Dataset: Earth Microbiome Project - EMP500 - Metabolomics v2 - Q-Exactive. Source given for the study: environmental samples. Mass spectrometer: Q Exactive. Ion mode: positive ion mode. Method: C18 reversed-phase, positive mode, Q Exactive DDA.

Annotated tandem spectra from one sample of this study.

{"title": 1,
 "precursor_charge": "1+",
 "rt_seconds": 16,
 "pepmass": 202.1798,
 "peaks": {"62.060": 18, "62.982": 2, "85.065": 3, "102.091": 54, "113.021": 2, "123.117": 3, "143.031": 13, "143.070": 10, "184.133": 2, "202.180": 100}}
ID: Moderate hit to 4-Hydroxy-1-(2-hydroxyethyl)-2,2,6,6-tetramethylpiperidine, C1(C)(C)CC(O)CC(C)(C)N1CCO; C11H23NO2 as [M+H]+. The formula is firmer than the structure.
Annotated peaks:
- 62.060 C2H8NO+
- 85.065 C5H9O+
- 102.091 C5H12NO+
- 123.117 C9H15+ loss of C2H9NO2
- 202.180 C11H24NO2+ precursor

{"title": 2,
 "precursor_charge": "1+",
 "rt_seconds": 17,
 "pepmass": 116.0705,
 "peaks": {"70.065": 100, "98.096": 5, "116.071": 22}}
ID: Ion C5H10NO2+, likely [M+H]+ of C5H9NO2; structure open. Likely class: Carboxylic acids and derivatives. (p = 0.92).
Possible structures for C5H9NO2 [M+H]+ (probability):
- 0.34 Proline, O=C(O)C1CCCN1
- 0.04 Allylglycine, C=CCC(N)C(=O)O
- 0.62 not listed
Annotated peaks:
- 70.065 C4H8N+ loss of CH2O2
- 116.071 C5H10NO2+ precursor

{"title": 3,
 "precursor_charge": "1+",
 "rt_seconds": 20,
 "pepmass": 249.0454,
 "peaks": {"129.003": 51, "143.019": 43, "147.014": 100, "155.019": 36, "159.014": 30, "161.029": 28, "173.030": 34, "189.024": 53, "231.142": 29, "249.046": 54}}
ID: No annotation.

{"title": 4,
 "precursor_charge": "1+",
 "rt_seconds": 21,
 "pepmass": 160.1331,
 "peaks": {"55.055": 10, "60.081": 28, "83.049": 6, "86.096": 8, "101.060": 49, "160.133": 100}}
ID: The ion is C8H18NO2+. (p = 1.00).
Annotated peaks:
- 55.055 C4H7+
- 60.081 C3H10N+
- 83.049 C5H7O+ loss of C3H11NO
- 86.096 C5H12N+ loss of C3H6O2
- 101.060 C5H9O2+ loss of C3H9N
- 160.133 C8H18NO2+ precursor

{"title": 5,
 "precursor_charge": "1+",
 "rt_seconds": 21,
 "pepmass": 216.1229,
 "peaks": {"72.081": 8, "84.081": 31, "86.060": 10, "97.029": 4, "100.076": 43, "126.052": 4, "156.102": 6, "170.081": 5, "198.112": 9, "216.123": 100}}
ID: The ion is C10H18NO4+. (p = 0.98).
Annotated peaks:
- 72.081 C4H10N+
- 84.081 C5H10N+
- 86.060 C4H8NO+
- 97.029 C5H5O2+
- 100.076 C5H10NO+
- 156.102 C8H14NO2+ loss of C2H4O2
- 170.081 C8H12NO3+ loss of C2H6O
- 198.112 C10H16NO3+ loss of H2O
- 216.123 C10H18NO4+ precursor

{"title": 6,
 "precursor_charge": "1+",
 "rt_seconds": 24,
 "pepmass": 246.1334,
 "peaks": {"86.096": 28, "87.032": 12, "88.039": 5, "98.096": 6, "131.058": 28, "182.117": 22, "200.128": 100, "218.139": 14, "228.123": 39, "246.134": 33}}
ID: The ion is C11H20NO5+. Likely class: Carboxylic acids and derivatives. (p = 1.00).
Annotated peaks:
- 86.096 C5H12N+
- 88.039 C3H6NO2+
- 98.096 C6H12N+
- 182.117 C10H16NO2+ loss of CH2O2 + H2O
- 200.128 C10H18NO3+ loss of CH2O2
- 218.139 C10H20NO4+ loss of CO
- 228.123 C11H18NO4+ loss of H2O
- 246.134 C11H20NO5+ precursor

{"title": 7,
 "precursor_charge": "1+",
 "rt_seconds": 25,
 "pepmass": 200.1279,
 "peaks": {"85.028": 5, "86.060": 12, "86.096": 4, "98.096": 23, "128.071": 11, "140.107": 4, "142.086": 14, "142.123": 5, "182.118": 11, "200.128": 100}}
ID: The ion is C10H18NO3+. (p = 0.99).
Annotated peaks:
- 85.028 C4H5O2+
- 86.060 C4H8NO+
- 86.096 C5H12N+
- 98.096 C6H12N+
- 128.071 C6H10NO2+ loss of C4H8O
- 140.107 C8H14NO+ loss of C2H4O2
- 142.086 C7H12NO2+ loss of C3H6O
- 142.123 C8H16NO+ loss of C2H2O2
- 182.118 C10H16NO2+ loss of H2O
- 200.128 C10H18NO3+ precursor

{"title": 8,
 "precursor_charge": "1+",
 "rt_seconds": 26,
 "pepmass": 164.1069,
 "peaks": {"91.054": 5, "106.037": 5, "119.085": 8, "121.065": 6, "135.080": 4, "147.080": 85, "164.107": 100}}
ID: The ion is C10H14NO+. (p = 1.00).
Annotated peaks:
- 91.054 C7H7+ loss of C3H7NO
- 119.085 C9H11+ loss of CH3NO
- 121.065 C8H9O+ loss of C2H5N
- 135.080 C9H11O+ loss of CH3N
- 147.080 C10H11O+ loss of NH3
- 164.107 C10H14NO+ precursor

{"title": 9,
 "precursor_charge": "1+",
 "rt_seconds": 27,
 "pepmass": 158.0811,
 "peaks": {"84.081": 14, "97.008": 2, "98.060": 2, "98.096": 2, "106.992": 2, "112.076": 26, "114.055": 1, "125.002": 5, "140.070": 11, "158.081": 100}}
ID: Ion C7H12NO3+, likely [M+H]+ of C7H11NO3; structure open. (p = 0.82).
Annotated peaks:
- 84.081 C5H10N+ loss of C2H2O3
- 98.060 C5H8NO+ loss of C2H4O2
- 112.076 C6H10NO+ loss of CH2O2
- 114.055 C5H8NO2+ loss of C2H4O
- 140.070 C7H10NO2+ loss of H2O
- 158.081 C7H12NO3+ precursor

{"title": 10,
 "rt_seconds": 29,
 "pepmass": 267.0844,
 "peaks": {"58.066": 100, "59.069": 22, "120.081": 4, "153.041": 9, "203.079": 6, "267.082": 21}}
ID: Unassigned.

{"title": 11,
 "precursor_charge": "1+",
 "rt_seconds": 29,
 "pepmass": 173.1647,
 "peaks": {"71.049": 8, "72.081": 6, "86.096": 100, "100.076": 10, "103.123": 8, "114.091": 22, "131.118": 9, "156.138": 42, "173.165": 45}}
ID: Ion C9H21N2O+, likely [M+H]+ of C9H20N2O; structure open. Likely class: Carboximidic acids and derivatives. (p = 0.97).
Possible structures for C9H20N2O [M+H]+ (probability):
- 0.11 N-(5-aminopentyl)butanamide, CCCC(=O)NCCCCCN (in silico)
- 0.05 N-(5-aminopentyl)-2-methylpropanamide, CC(C)C(=O)NCCCCCN
- 0.84 not listed
Annotated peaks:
- 71.049 C4H7O+
- 72.081 C4H10N+
- 86.096 C5H12N+ loss of C4H9NO
- 100.076 C5H10NO+ loss of C4H11N
- 103.123 C5H15N2+ loss of C4H6O
- 114.091 C6H12NO+ loss of C3H9N
- 131.118 C6H15N2O+ loss of C3H6
- 156.138 C9H18NO+ loss of NH3
- 173.165 C9H21N2O+ precursor

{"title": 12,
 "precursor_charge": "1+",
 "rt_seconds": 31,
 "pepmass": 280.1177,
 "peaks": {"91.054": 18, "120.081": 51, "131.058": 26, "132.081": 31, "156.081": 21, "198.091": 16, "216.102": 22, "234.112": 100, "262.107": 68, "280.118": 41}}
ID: The ion is C14H18NO5+. (p = 0.99).
Annotated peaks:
- 91.054 C7H7+
- 120.081 C8H10N+
- 132.081 C9H10N+
- 156.081 C11H10N+
- 198.091 C13H12NO+ loss of CH6O4
- 216.102 C13H14NO2+ loss of CH2O2 + H2O
- 234.112 C13H16NO3+ loss of CH2O2
- 262.107 C14H16NO4+ loss of H2O
- 280.118 C14H18NO5+ precursor

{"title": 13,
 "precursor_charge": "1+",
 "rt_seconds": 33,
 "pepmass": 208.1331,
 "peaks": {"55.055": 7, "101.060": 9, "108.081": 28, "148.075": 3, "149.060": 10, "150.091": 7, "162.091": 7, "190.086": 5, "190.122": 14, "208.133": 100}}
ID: The ion is C12H18NO2+. (p = 0.99).
Annotated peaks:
- 55.055 C4H7+
- 101.060 C5H9O2+
- 108.081 C7H10N+
- 148.075 C9H10NO+ loss of C3H8O
- 149.060 C9H9O2+ loss of C3H9N
- 150.091 C9H12NO+ loss of C3H6O
- 162.091 C10H12NO+ loss of C2H6O
- 190.122 C12H16NO+ loss of H2O
- 208.133 C12H18NO2+ precursor

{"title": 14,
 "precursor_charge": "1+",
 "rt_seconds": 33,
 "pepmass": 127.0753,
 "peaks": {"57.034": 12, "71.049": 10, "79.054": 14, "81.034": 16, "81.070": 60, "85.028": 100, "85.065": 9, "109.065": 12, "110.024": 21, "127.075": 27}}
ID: The ion is C7H11O2+. (p = 0.99).
Annotated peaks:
- 57.034 C3H5O+ loss of C4H6O
- 71.049 C4H7O+ loss of C3H4O
- 79.054 C6H7+ loss of CH4O2
- 81.034 C5H5O+ loss of C2H6O
- 81.070 C6H9+ loss of CH2O2
- 85.028 C4H5O2+ loss of C3H6
- 85.065 C5H9O+ loss of C2H2O
- 109.065 C7H9O+ loss of H2O
- 127.075 C7H11O2+ precursor

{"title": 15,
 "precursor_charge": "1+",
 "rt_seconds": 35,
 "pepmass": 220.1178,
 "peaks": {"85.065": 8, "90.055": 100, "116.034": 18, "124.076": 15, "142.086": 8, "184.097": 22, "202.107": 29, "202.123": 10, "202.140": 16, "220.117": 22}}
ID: C9H17NO5, seen as [M+H]+. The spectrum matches pantothenic acid, CC(C)(CO)C(O)C(=O)NCCC(=O)O (MSI level 2).
Annotated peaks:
- 85.065 C5H9O+
- 90.055 C3H8NO2+
- 116.034 C4H6NO3+ (*C(=O)NCCC(=O)O)
- 124.076 C7H10NO+ loss of C2H8O4
- 142.086 C7H12NO2+ loss of C2H6O3
- 184.097 C9H14NO3+ loss of 2 H2O
- 202.107 C9H16NO4+ loss of H2O
- 220.117 C9H18NO5+ precursor

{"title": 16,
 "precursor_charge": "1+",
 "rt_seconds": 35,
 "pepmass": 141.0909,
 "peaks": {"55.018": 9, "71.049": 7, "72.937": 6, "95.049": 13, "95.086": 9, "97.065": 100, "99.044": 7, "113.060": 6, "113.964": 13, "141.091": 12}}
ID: The ion is C8H13O2+. (p = 0.99).
Annotated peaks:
- 55.018 C3H3O+ loss of C5H10O
- 71.049 C4H7O+ loss of C4H6O
- 95.049 C6H7O+ loss of C2H6O
- 95.086 C7H11+ loss of CH2O2
- 97.065 C6H9O+ loss of C2H4O
- 99.044 C5H7O2+ loss of C3H6
- 113.060 C6H9O2+ loss of C2H4
- 141.091 C8H13O2+ precursor

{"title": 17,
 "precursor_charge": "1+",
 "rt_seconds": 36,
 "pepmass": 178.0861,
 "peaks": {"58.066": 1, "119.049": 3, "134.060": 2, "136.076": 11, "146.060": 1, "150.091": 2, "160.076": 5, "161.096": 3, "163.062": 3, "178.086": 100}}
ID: Ion C10H12NO2+, likely [M+H]+ of C10H11NO2; structure open. (p = 0.88).
Possible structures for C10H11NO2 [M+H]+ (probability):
- 0.14 5-Hydroxytryptophol, OCCc1c[nH]c2ccc(O)cc12
- 0.86 not listed
Annotated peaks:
- 58.066 C3H8N+
- 119.049 C8H7O+ loss of C2H5NO
- 134.060 C8H8NO+ loss of C2H4O
- 136.076 C8H10NO+ loss of C2H2O
- 146.060 C9H8NO+ loss of CH4O
- 150.091 C9H12NO+ loss of CO
- 160.076 C10H10NO+ loss of H2O
- 163.062 C9H9NO2+•
- 178.086 C10H12NO2+ precursor

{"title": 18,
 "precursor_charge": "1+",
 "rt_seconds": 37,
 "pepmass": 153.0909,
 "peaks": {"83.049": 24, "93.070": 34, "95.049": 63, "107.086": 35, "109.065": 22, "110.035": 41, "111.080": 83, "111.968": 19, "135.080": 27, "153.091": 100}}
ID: The ion is C9H13O2+. (p = 1.00).
Annotated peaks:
- 83.049 C5H7O+ loss of C4H6O
- 93.070 C7H9+ loss of C2H4O2
- 95.049 C6H7O+ loss of C3H6O
- 107.086 C8H11+ loss of CH2O2
- 109.065 C7H9O+ loss of C2H4O
- 111.080 C7H11O+ loss of C2H2O
- 135.080 C9H11O+ loss of H2O
- 153.091 C9H13O2+ precursor

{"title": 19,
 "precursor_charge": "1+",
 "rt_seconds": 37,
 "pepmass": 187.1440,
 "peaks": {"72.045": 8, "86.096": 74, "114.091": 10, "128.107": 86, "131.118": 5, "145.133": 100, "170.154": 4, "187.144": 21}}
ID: [M+H]+ of N-(5-acetamidopentyl)acetamide (C9H18N2O2); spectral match. CC(=O)NCCCCCNC(C)=O.
Annotated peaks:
- 72.045 C3H6NO+
- 86.096 C5H12N+
- 114.091 C6H12NO+ (*CCCCNC(C)=O)
- 128.107 C7H14NO+ (*CCCCCNC(C)=O)
- 131.118 C6H15N2O+ loss of C3H4O
- 145.133 C7H17N2O+ loss of C2H2O
- 187.144 C9H19N2O2+ precursor

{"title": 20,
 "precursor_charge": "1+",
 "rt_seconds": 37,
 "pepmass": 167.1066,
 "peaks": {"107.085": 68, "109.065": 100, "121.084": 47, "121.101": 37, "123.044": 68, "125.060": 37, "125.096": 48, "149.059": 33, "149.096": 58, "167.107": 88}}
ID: The ion is C10H15O2+. Possibly formed in the source. (p = 1.00).
Annotated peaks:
- 107.085 C8H11+ loss of C2H4O2
- 109.065 C7H9O+ loss of C3H6O
- 123.044 C7H7O2+ loss of C3H8
- 125.060 C7H9O2+ loss of C3H6
- 125.096 C8H13O+ loss of C2H2O
- 149.096 C10H13O+ loss of H2O
- 167.107 C10H15O2+ precursor

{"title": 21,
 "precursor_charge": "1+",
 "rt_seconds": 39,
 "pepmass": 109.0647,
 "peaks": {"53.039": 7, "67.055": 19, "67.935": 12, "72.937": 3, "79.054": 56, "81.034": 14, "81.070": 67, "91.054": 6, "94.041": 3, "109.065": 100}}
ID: The ion is C7H9O+. (p = 1.00).
Annotated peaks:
- 53.039 C4H5+ loss of C3H4O
- 67.055 C5H7+ loss of C2H2O
- 79.054 C6H7+ loss of CH2O
- 81.034 C5H5O+ loss of C2H4
- 81.070 C6H9+ loss of CO
- 91.054 C7H7+ loss of H2O
- 109.065 C7H9O+ precursor

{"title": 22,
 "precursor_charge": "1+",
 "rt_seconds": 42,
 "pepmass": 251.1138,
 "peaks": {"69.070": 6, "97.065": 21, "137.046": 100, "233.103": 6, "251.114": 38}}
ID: Ion C11H15N4O3+, likely [M+H]+ of C11H14N4O3; structure open. (p = 0.94).
Possible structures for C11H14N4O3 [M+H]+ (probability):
- 0.18 O=C(O)CCCCCn1cnc2c(=O)[nH]cnc21 (in silico)
- 0.06 Aristeromycin M, CC1CC(n2cnc3c(=O)[nH]cnc32)C(O)C1O
- 0.76 not listed
Annotated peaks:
- 69.070 C5H9+
- 97.065 C6H9O+
- 137.046 C5H5N4O+
- 233.103 C11H13N4O2+ loss of H2O
- 251.114 C11H15N4O3+ precursor

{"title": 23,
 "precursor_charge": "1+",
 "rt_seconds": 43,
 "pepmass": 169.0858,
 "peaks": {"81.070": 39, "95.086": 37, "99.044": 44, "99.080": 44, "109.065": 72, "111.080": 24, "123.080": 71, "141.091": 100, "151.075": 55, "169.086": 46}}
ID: The ion is C9H13O3+. (p = 1.00).
Annotated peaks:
- 81.070 C6H9+ loss of C3H4O3
- 95.086 C7H11+ loss of C2H2O3
- 99.044 C5H7O2+ loss of C4H6O
- 99.080 C6H11O+ loss of C3H2O2
- 109.065 C7H9O+ loss of C2H4O2
- 111.080 C7H11O+ loss of C2H2O2
- 123.080 C8H11O+ loss of CH2O2
- 141.091 C8H13O2+ loss of CO
- 151.075 C9H11O2+ loss of H2O
- 169.086 C9H13O3+ precursor

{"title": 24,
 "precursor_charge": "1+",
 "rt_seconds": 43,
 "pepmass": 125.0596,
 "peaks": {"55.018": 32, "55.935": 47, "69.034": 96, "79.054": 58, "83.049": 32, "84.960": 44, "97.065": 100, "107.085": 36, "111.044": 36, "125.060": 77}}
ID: The ion is C7H9O2+. Likely class: Phenols. (p = 1.00).
Possible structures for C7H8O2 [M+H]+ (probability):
- 0.35 Guaiacol, COc1ccccc1O
- 0.05 4-Methylcatechol, Cc1ccc(O)c(O)c1
- 0.04 Methylhydroquinone, Cc1cc(O)ccc1O
- 0.04 4-Methoxyphenol, COc1ccc(O)cc1
- 0.03 3-methylcatechol, Cc1cccc(O)c1O
- 0.49 not listed
Annotated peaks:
- 55.018 C3H3O+ loss of C4H6O
- 69.034 C4H5O+ loss of C3H4O
- 79.054 C6H7+ loss of CH2O2
- 83.049 C5H7O+ loss of C2H2O
- 97.065 C6H9O+ loss of CO
- 111.044 C6H7O2+ loss of CH2
- 125.060 C7H9O2+ precursor

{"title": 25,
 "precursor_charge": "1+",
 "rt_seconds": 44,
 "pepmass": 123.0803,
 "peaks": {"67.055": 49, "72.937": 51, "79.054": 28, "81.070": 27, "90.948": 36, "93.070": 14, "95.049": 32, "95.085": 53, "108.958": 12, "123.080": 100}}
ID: The ion is C8H11O+. (p = 1.00).
Annotated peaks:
- 67.055 C5H7+ loss of C3H4O
- 79.054 C6H7+ loss of C2H4O
- 81.070 C6H9+ loss of C2H2O
- 93.070 C7H9+ loss of CH2O
- 95.049 C6H7O+ loss of C2H4
- 95.085 C7H11+ loss of CO
- 123.080 C8H11O+ precursor

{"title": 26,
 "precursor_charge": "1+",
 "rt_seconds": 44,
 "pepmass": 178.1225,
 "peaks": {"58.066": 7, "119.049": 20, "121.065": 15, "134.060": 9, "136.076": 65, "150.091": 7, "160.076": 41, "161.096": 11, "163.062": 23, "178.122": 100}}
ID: The ion is C11H16NO+. (p = 0.99).
Annotated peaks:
- 58.066 C3H8N+
- 119.049 C8H7O+ loss of C3H9N
- 121.065 C8H9O+ loss of C3H7N
- 134.060 C8H8NO+ loss of C3H8
- 136.076 C8H10NO+ loss of C3H6
- 150.091 C9H12NO+ loss of C2H4
- 161.096 C11H13O+ loss of NH3
- 178.122 C11H16NO+ precursor

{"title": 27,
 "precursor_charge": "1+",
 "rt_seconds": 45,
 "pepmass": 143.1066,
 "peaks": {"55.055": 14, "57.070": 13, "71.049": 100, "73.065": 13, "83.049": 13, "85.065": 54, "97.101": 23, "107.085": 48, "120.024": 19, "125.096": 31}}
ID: Ion C8H15O2+, likely [M+H]+ of C8H14O2; structure open. (p = 0.88).
Annotated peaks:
- 55.055 C4H7+ loss of C4H8O2
- 57.070 C4H9+ loss of C4H6O2
- 71.049 C4H7O+ loss of C4H8O
- 73.065 C4H9O+ loss of C4H6O
- 83.049 C5H7O+ loss of C3H8O
- 85.065 C5H9O+ loss of C3H6O
- 97.101 C7H13+ loss of CH2O2
- 107.085 C8H11+ loss of 2 H2O
- 125.096 C8H13O+ loss of H2O

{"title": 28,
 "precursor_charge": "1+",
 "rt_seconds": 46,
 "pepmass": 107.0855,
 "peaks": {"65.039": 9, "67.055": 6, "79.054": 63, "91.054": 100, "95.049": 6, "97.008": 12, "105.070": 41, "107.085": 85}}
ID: The ion is C8H11+. (p = 1.00).
Annotated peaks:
- 65.039 C5H5+ loss of C3H6
- 67.055 C5H7+ loss of C3H4
- 79.054 C6H7+ loss of C2H4
- 91.054 C7H7+ loss of CH4
- 107.085 C8H11+ precursor

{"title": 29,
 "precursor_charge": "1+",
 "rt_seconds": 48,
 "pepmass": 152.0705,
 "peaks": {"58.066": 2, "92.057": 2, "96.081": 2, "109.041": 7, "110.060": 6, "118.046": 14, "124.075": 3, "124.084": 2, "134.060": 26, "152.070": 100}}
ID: Ion C8H10NO2+, likely [M+H]+ of C8H9NO2; structure open. (p = 0.93).
Possible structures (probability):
- 0.13 pyridoxine, Cc1ncc(CO)c(CO)c1O as [M+H-H2O]+
- 0.07 7-oxa-8-azatricyclo[4.3.1.01,6]dec-8-en-5-one, O=C1CCCC23C=NOC12C3 as [M+H]+
- 0.05 10-oxa-3-azatricyclo[5.2.1.01,5]dec-5-en-4-one, O=C1NCC23CCC(C=C12)O3 as [M+H]+
- 0.04 N-Methylanthranilic Acid, CNc1ccccc1C(=O)O as [M+H]+
- 0.71 not listed
Annotated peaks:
- 96.081 C6H10N+ loss of C2O2
- 110.060 C6H8NO+ loss of C2H2O
- 124.075 C7H10NO+ loss of CO
- 134.060 C8H8NO+ loss of H2O
- 152.070 C8H10NO2+ precursor

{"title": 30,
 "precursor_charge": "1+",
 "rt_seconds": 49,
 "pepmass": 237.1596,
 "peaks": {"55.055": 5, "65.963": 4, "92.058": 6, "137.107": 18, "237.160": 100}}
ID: The ion is C13H21N2O2+. (p = 0.93).
Annotated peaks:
- 55.055 C4H7+
- 137.107 C8H13N2+
- 237.160 C13H21N2O2+ precursor
